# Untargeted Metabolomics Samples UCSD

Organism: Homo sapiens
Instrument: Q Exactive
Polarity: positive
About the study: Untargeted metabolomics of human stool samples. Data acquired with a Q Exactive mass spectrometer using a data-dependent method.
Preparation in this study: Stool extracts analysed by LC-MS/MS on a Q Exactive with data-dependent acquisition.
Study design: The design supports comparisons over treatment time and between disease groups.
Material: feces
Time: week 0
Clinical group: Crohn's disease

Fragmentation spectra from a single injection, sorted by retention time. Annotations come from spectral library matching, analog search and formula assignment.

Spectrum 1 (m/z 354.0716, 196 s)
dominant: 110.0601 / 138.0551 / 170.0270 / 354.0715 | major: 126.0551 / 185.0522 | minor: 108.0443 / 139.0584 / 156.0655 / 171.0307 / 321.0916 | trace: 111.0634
4'-O-Demethyl pantoprazole sulfide, C15H13F2N3O3S, [M+H]+, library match (level 2). SMILES COc1c(CSc2nc3ccc(OC(F)F)cc3[nH]2)[nH]ccc1=O.
Assigned peaks: 108.0443 C6H6NO+ | 110.0601 C6H8NO+ | 126.0551 C6H8NO2+ | 170.0270 C7H8NO2S+ | 185.0522 C8H7F2N2O+ | 321.0916 C15H13F2N3O3+• | 354.0715 C15H14F2N3O3S+ precursor

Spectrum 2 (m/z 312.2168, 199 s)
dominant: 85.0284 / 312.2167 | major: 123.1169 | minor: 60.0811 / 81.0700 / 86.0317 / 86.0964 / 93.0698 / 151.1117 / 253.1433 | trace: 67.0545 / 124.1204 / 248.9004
Fragments are those of a acylcarnitine. Mass fits CAR 10:2, C17H29NO4, as [M+H]+.
Assigned peaks: 60.0811 C3H10N+ | 67.0545 C5H7+ | 81.0700 C6H9+ | 85.0284 C4H5O2+ | 86.0964 C5H12N+ | 93.0698 C7H9+ | 123.1169 C9H15+ | 151.1117 C10H15O+ | 253.1433 C14H21O4+ loss of C3H9N | 312.2167 C17H30NO4+ precursor

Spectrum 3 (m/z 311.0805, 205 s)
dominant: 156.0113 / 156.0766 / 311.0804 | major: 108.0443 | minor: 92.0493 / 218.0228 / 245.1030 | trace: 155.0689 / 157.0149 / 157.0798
C12H14N4O4S, seen as [M+H]+. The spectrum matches Sulfadimethoxine, c1c(NS(=O)(=O)c2ccc(N)cc2)nc(OC)nc1OC (MSI level 2). Could also be Sulfadoxine (COc1ncnc(NS(=O)(=O)c2ccc(N)cc2)c1OC).
Assigned peaks: 92.0493 C6H6N+ | 108.0443 C6H6NO+ | 156.0113 C6H6NO2S+ | 156.0766 C6H10N3O2+ | 218.0228 C6H8N3O4S+ loss of C6H7N | 245.1030 C12H13N4O2+ loss of H2O2S | 311.0804 C12H15N4O4S+ precursor

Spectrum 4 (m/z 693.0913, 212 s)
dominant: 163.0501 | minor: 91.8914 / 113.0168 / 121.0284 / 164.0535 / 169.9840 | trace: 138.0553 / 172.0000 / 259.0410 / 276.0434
Unknown.

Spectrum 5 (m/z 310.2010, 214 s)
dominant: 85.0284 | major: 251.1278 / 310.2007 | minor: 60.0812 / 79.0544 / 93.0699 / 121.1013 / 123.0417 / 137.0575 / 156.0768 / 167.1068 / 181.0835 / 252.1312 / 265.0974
Fragments are those of a acylcarnitine. Mass fits CAR 10:3, C17H27NO4, as [M+H]+.
Assigned peaks: 60.0812 C3H10N+ | 79.0544 C6H7+ | 85.0284 C4H5O2+ | 93.0699 C7H9+ | 121.1013 C9H13+ | 167.1068 C10H15O2+ | 251.1278 C14H19O4+ loss of C3H9N | 310.2007 C17H28NO4+ precursor

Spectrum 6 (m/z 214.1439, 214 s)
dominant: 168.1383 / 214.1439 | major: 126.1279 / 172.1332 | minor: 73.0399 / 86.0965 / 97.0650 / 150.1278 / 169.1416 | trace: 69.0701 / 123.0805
C11H20NO3+; most likely C11H19NO3 as [M+H]+. No structure assigned. Class: Carboxylic acids and derivatives.
Assigned peaks: 69.0701 C5H9+ | 86.0965 C5H12N+ | 97.0650 C6H9O+ | 123.0805 C8H11O+ loss of C3H9NO2 | 126.1279 C8H16N+ loss of C3H4O3 | 150.1278 C10H16N+ loss of CH2O2 + H2O | 168.1383 C10H18NO+ loss of CH2O2 | 172.1332 C9H18NO2+ loss of C2H2O | 214.1439 C11H20NO3+ precursor
Possible structures for C11H19NO3 [M+H]+ (probability): 30% 4-methyl-2-[[(Z)-4-oxopent-2-en-2-yl]amino]pentanoic acid, CC(=O)C=C(C)NC(CC(C)C)C(=O)O | 3% CCC(C)C(NC(C)=CC(C)=O)C(=O)O (in silico) | 67% other

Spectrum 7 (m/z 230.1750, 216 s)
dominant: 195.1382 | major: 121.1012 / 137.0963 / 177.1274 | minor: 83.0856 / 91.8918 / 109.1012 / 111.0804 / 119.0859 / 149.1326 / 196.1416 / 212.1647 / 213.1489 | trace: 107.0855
C12H24NO3+; most likely C12H20O3 as [M+NH4]+. No structure assigned.
Assigned peaks: 83.0856 C6H11+ | 107.0855 C8H11+ | 109.1012 C8H13+ | 111.0804 C7H11O+ | 119.0859 C9H11+ | 121.1012 C9H13+ | 137.0963 C9H13O+ loss of C3H11NO2 | 149.1326 C11H17+ loss of CH7NO3 | 177.1274 C12H17O+ loss of 2 H2O + NH3 | 195.1382 C12H19O2+ loss of H2O + NH3 | 212.1647 C12H22NO2+ loss of H2O | 213.1489 C12H21O3+ loss of NH3

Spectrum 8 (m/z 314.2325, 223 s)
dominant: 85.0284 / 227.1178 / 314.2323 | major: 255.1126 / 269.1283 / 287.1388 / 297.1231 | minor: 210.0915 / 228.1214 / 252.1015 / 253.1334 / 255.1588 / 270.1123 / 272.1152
Lipid: CAR 10:1 (C17H31NO4, [M+H]+).
Assigned peaks: 85.0284 C4H5O2+ | 255.1588 C14H23O4+ loss of C3H9N | 314.2323 C17H32NO4+ precursor

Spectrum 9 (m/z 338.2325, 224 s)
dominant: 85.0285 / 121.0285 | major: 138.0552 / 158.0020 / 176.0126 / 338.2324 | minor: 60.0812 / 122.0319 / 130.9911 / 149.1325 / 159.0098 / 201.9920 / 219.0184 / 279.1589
acylcarnitine; CAR 12:3; C19H31NO4; [M+H]+.
Assigned peaks: 60.0812 C3H10N+ | 85.0285 C4H5O2+ | 121.0285 C7H5O2+ | 138.0552 C7H8NO2+ | 149.1325 C11H17+ | 279.1589 C16H23O4+ loss of C3H9N | 338.2324 C19H32NO4+ precursor

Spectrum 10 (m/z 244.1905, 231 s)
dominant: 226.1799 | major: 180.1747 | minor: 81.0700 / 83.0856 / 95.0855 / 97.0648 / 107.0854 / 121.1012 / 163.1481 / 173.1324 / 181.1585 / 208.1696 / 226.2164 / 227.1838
C13H26NO3+; most likely C13H25NO3 as [M+H]+. No structure assigned.
Assigned peaks: 81.0700 C6H9+ | 83.0856 C6H11+ | 95.0855 C7H11+ | 97.0648 C6H9O+ | 107.0854 C8H11+ | 121.1012 C9H13+ | 163.1481 C12H19+ loss of CH7NO3 | 173.1324 C13H17+ loss of H9NO3 | 180.1747 C12H22N+ loss of CH2O2 + H2O | 181.1585 C12H21O+ loss of CH5NO2 | 208.1696 C13H22NO+ loss of 2 H2O | 226.1799 C13H24NO2+ loss of H2O
Possible structures for C13H25NO3 [M+H]+ (probability): 21% 13-amino-13-oxotridecanoic acid, NC(=O)CCCCCCCCCCCC(=O)O (in silico) | 79% other

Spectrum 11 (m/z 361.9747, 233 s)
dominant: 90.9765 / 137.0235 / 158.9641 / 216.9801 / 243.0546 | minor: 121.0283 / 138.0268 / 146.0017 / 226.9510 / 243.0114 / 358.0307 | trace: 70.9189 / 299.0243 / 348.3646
Unknown.

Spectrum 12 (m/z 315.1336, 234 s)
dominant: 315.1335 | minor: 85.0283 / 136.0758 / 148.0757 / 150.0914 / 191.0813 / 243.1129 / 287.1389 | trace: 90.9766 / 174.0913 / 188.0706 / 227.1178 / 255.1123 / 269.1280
Tentative composition C17H19N2O4+.
Assigned peaks: 85.0283 C4H5O2+ | 136.0758 C8H10NO+ | 148.0757 C9H10NO+ | 150.0914 C9H12NO+ | 174.0913 C11H12NO+ | 188.0706 C11H10NO2+ | 191.0813 C10H11N2O2+ | 227.1178 C14H15N2O+ loss of C3H4O3 | 243.1129 C14H15N2O2+ loss of C3H4O2 | 255.1123 C15H15N2O2+ loss of C2H4O2 | 269.1280 C16H17N2O2+ loss of CH2O2 | 287.1389 C16H19N2O3+ loss of CO | 315.1335 C17H19N2O4+ precursor

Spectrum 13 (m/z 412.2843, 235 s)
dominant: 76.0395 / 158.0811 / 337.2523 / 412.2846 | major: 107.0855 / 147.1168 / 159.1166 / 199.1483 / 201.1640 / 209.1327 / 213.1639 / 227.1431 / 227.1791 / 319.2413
Level 3: related to the [M+H-2H2O]+ ion of Glycoursodeoxycholic acid, CC(CCC(=O)NCC(=O)O)C1CCC2C3C(O)CC4CC(O)CCC4(C)C3CCC12C, with -H2 (-2.0157 Da). (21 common, 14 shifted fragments) Ion formula C26H38NO3+. Treat the relationship as a lead only.
Assigned peaks: 76.0395 C2H6NO2+ | 107.0855 C8H11+ | 147.1168 C11H15+ | 158.0811 C7H12NO3+ | 159.1166 C12H15+ | 199.1483 C15H19+ | 201.1640 C15H21+ | 209.1327 C16H17+ | 213.1639 C16H21+ | 227.1431 C16H19O+ | 227.1791 C17H23+ | 319.2413 C24H31+ loss of C2H7NO3 | 337.2523 C24H33O+ loss of C2H5NO2 | 412.2846 C26H38NO3+ precursor

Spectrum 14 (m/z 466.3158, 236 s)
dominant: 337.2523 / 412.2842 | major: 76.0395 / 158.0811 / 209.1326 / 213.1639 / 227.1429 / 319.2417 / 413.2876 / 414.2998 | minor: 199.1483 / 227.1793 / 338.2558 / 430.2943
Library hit: glycocholic acid; C26H43NO6; [M+H]+; CC(CCC(O)=NCC(=O)O)C1CCC2C3C(O)CC4CC(O)CCC4(C)C3CC(O)C12C.
Assigned peaks: 76.0395 C2H6NO2+ | 158.0811 C7H12NO3+ | 199.1483 C15H19+ | 209.1326 C16H17+ | 213.1639 C16H21+ | 227.1429 C16H19O+ | 227.1793 C17H23+ | 319.2417 C24H31+ | 337.2523 C24H33O+ | 412.2842 C26H38NO3+ loss of 3 H2O | 430.2943 C26H40NO4+ loss of 2 H2O

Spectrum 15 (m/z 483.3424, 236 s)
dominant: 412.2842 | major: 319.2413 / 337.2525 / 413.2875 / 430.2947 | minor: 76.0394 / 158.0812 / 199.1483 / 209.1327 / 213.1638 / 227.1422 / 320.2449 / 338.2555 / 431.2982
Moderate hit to glycocholic acid, CC(CCC(O)=NCC(=O)O)C1CCC2C3C(O)CC4CC(O)CCC4(C)C3CC(O)C12C; C26H43NO6 as [M+NH4]+. The formula is firmer than the structure.
Assigned peaks: 76.0394 C2H6NO2+ | 158.0812 C7H12NO3+ | 199.1483 C15H19+ | 209.1327 C16H17+ | 213.1638 C16H21+ | 227.1422 C16H19O+ | 319.2413 C24H31+ | 337.2525 C24H33O+ | 412.2842 C26H38NO3+ loss of H9NO3 | 430.2947 C26H40NO4+ loss of 2 H2O + NH3

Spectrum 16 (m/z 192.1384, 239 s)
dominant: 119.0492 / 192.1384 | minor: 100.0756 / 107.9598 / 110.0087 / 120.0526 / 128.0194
The ion is C12H18NO+.
Assigned peaks: 100.0756 C5H10NO+ loss of C7H8 | 119.0492 C8H7O+ loss of C4H11N | 192.1384 C12H18NO+ precursor

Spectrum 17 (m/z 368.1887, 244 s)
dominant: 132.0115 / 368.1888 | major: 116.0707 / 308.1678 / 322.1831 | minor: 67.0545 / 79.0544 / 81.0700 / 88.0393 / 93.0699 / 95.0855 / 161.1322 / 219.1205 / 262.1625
C19H30NO4S+; most likely C19H29NO4S as [M+H]+. No structure assigned.
Assigned peaks: 67.0545 C5H7+ | 79.0544 C6H7+ | 81.0700 C6H9+ | 88.0393 C3H6NO2+ | 93.0699 C7H9+ | 95.0855 C7H11+ | 116.0707 C5H10NO2+ | 132.0115 C4H6NO2S+ | 161.1322 C12H17+ | 219.1205 C14H19S+ | 262.1625 C16H24NS+ | 308.1678 C17H26NO2S+ loss of C2H4O2 | 322.1831 C18H28NO2S+ loss of CH2O2 | 368.1888 C19H30NO4S+ precursor

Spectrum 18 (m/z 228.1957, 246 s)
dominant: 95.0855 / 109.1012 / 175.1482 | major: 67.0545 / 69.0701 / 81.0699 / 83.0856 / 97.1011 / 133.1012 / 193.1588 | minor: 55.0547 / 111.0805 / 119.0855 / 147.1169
The ion is C13H26NO2+.
Assigned peaks: 55.0547 C4H7+ | 67.0545 C5H7+ | 69.0701 C5H9+ | 81.0699 C6H9+ | 83.0856 C6H11+ | 95.0855 C7H11+ | 97.1011 C7H13+ | 109.1012 C8H13+ | 111.0805 C7H11O+ | 119.0855 C9H11+ | 133.1012 C10H13+ loss of C3H13NO2 | 147.1169 C11H15+ loss of C2H11NO2 | 175.1482 C13H19+ loss of 2 H2O + NH3 | 193.1588 C13H21O+ loss of H2O + NH3

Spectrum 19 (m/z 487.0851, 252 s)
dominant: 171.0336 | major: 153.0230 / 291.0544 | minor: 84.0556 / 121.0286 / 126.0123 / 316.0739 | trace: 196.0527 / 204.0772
Not annotated.

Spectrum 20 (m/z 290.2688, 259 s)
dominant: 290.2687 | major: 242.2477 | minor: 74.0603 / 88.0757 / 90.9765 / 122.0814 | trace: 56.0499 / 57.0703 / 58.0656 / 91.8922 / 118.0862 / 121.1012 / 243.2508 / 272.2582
The ion is C16H36NO3+.
Assigned peaks: 56.0499 C3H6N+ | 57.0703 C4H9+ | 58.0656 C3H8N+ | 74.0603 C3H8NO+ | 88.0757 C4H10NO+ | 118.0862 C5H12NO2+ | 121.1012 C9H13+ | 122.0814 C4H12NO3+ | 242.2477 C15H32NO+ loss of CH4O2 | 272.2582 C16H34NO2+ loss of H2O | 290.2687 C16H36NO3+ precursor

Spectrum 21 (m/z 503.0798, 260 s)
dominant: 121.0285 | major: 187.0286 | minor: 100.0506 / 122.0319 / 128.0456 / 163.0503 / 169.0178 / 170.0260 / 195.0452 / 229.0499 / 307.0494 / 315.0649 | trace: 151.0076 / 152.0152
Unknown.

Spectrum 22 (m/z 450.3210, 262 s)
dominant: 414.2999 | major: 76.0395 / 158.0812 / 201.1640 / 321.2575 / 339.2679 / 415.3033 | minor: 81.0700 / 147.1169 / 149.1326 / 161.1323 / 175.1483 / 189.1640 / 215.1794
Level 2: Glycoursodeoxycholic acid | C26H43NO5 | [M+H]+ | OC(=O)CNC(=O)CCC(C)C1CCC2C3C(O)CC4CC(O)CCC4(C)C3CCC12C.
Assigned peaks: 76.0395 C2H6NO2+ | 81.0700 C6H9+ | 147.1169 C11H15+ | 149.1326 C11H17+ | 158.0812 C7H12NO3+ | 161.1323 C12H17+ | 175.1483 C13H19+ | 189.1640 C14H21+ | 201.1640 C15H21+ | 215.1794 C16H23+ | 321.2575 C24H33+ | 339.2679 C24H35O+ | 414.2999 C26H40NO3+ loss of 2 H2O

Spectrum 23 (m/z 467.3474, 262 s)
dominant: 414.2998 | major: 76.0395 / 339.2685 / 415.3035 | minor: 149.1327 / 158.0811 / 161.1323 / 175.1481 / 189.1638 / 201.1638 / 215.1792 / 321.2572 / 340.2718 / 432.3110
[M+NH4]+ of C26H43NO5. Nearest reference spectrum Glycoursodeoxycholic acid, C12C(O)CC3CC(O)CCC3(C)C1CCC1(C)C(C(C)CCC(=O)NCC(=O)O)CCC21; the fit is partial, so an isomer is as likely.
Assigned peaks: 76.0395 C2H6NO2+ | 149.1327 C11H17+ | 158.0811 C7H12NO3+ | 161.1323 C12H17+ | 175.1481 C13H19+ | 189.1638 C14H21+ | 201.1638 C15H21+ | 215.1792 C16H23+ | 321.2572 C24H33+ | 339.2685 C24H35O+ | 414.2998 C26H40NO3+ loss of 2 H2O + NH3 | 432.3110 C26H42NO4+ loss of H2O + NH3

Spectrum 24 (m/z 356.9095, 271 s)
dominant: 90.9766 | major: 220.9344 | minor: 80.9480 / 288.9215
No confident match or formula.

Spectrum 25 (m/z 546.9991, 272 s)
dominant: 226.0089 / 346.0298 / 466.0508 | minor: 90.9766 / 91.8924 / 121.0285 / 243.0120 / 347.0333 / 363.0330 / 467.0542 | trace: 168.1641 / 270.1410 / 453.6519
No annotation.

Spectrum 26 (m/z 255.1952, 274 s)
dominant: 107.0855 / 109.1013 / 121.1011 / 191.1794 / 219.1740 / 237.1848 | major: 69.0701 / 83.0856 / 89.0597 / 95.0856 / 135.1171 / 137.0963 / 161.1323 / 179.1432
The ion is C15H27O3+.
Assigned peaks: 69.0701 C5H9+ | 83.0856 C6H11+ | 95.0856 C7H11+ | 107.0855 C8H11+ | 109.1013 C8H13+ | 121.1011 C9H13+ | 135.1171 C10H15+ | 137.0963 C9H13O+ | 161.1323 C12H17+ loss of C3H10O3 | 179.1432 C12H19O+ loss of C3H8O2 | 191.1794 C14H23+ loss of CH2O2 + H2O | 219.1740 C15H23O+ loss of 2 H2O | 237.1848 C15H25O2+ loss of H2O

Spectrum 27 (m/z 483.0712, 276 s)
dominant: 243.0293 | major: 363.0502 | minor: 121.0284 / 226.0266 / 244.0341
No annotation.

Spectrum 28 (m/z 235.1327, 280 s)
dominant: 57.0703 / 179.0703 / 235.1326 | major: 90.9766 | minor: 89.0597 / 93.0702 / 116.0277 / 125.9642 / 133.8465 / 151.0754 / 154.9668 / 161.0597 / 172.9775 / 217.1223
C14H19O3+; most likely C14H18O3 as [M+H]+. No structure assigned.
Assigned peaks: 57.0703 C4H9+ | 93.0702 C7H9+ | 151.0754 C9H11O2+ loss of C5H8O | 161.0597 C10H9O2+ loss of C4H10O | 179.0703 C10H11O3+ loss of C4H8 | 217.1223 C14H17O2+ loss of H2O | 235.1326 C14H19O3+ precursor
Possible structures for C14H18O3 [M+H]+ (probability): 9% 7-tert-butyl-5,8-dihydroxy-3,4-dihydro-2H-naphthalen-1-one, CC(C)(C)c1cc(O)c2c(c1O)C(=O)CCC2 | 4% 1-(3-acetyl-5-tert-butyl-2-hydroxyphenyl)ethanone, CC(=O)c1cc(C(C)(C)C)cc(C(C)=O)c1O | 4% CC(C)(C)c1cc(C(=O)O)c(O)c2c1CCC2 | 83% other

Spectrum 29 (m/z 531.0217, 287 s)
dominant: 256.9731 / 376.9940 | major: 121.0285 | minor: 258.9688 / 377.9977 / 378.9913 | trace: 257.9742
No confident match or formula.

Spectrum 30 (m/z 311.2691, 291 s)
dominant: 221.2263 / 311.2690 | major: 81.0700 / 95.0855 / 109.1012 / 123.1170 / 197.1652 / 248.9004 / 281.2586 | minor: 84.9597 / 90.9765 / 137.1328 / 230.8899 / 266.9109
The ion is C18H35N2O2+.
Assigned peaks: 81.0700 C6H9+ | 95.0855 C7H11+ | 109.1012 C8H13+ | 123.1170 C9H15+ | 137.1328 C10H17+ | 197.1652 C11H21N2O+ | 221.2263 C16H29+ loss of C2H6N2O2 | 281.2586 C17H33N2O+ loss of CH2O | 311.2690 C18H35N2O2+ precursor

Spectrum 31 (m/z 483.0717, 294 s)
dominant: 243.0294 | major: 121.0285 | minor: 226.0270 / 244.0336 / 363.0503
No annotation.

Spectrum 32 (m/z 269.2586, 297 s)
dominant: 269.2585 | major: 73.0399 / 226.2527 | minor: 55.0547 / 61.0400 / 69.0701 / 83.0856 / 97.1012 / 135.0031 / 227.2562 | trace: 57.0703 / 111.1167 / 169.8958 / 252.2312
C16H33N2O+; most likely C16H32N2O as [M+H]+. No structure assigned.
Assigned peaks: 55.0547 C4H7+ | 57.0703 C4H9+ | 69.0701 C5H9+ | 73.0399 C2H5N2O+ | 83.0856 C6H11+ | 97.1012 C7H13+ | 111.1167 C8H15+ | 226.2527 C15H32N+ loss of HNCO | 269.2585 C16H33N2O+ precursor

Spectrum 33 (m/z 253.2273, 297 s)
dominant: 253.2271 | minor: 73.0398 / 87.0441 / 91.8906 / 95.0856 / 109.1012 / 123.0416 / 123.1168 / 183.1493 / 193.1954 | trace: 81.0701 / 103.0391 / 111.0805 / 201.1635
The ion is C15H29N2O+.
Assigned peaks: 73.0398 C2H5N2O+ | 81.0701 C6H9+ | 95.0856 C7H11+ | 109.1012 C8H13+ | 111.0805 C7H11O+ | 123.1168 C9H15+ | 183.1493 C10H19N2O+ loss of C5H10 | 193.1954 C14H25+ loss of CH4N2O | 253.2271 C15H29N2O+ precursor
